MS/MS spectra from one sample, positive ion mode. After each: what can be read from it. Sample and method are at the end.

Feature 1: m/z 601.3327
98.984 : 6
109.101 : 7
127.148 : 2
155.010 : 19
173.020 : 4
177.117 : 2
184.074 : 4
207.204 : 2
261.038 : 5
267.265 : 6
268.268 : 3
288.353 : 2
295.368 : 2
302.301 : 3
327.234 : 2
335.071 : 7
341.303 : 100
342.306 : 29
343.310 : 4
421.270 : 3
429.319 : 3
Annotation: [M+H]+ of LPI 18:0, C27H53O12P. (p = 0.95). RT 386 s.
Peak assignments: 341.303: C21H41O3+; 155.010: C3H8O5P+; 109.101: C8H13+; 98.984: H4O4P+

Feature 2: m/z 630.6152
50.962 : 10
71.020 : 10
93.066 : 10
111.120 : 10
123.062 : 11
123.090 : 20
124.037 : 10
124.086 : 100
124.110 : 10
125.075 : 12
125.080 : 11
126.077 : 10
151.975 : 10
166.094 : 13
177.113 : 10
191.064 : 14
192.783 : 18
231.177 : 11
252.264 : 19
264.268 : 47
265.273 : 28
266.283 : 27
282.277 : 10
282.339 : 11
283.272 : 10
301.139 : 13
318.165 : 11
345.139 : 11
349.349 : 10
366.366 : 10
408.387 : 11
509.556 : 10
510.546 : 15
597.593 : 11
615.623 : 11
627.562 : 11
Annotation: [M+H-H2O]+ of Cer 18:1;O2/24:1, C42H81NO3 (rule-based lipid annotation). Double-bond positions are not determined. RT 739 s.
Peak assignments: 282.277: C18H36NO+; 266.283: C18H36N+; 264.268: C18H34N+

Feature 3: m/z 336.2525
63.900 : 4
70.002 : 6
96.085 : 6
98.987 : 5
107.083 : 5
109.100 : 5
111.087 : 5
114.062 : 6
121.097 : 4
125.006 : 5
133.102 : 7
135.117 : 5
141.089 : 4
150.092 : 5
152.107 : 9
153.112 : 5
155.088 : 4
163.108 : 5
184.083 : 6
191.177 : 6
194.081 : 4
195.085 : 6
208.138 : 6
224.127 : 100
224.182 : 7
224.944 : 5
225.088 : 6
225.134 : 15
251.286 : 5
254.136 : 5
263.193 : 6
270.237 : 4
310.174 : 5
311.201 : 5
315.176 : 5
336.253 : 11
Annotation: Composition C20H34NO3+; not identified further. (p = 0.97). RT 458 s.
Peak assignments: 336.253: precursor; 224.127: C12H18NO3+; 194.081: C10H12NO3+; 152.107: C9H14NO+; 150.092: C9H12NO+; 135.117: C10H15+

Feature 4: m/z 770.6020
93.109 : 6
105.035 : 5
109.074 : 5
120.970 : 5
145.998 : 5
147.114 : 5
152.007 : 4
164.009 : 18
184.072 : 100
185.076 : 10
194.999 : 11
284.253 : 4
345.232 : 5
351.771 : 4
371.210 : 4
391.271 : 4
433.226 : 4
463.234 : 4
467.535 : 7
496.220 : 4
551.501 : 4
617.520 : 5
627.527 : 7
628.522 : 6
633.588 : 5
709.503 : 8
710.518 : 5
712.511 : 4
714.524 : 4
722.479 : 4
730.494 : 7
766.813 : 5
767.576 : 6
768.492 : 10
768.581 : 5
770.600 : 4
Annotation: Lipid: PC O-36:3 (C44H84NO7P, [M+H]+). Sum composition; the individual chains are not resolved. RT 697 s.
Peak assignments: 770.600: precursor; 184.072: C5H15NO4P+

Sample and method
Study organism: Pseudomonas aeruginosa group
Acquired on: maXis
Health: cystic fibrosis
Material: sputum (uncultured)
Dataset: WinCF pH Experiments
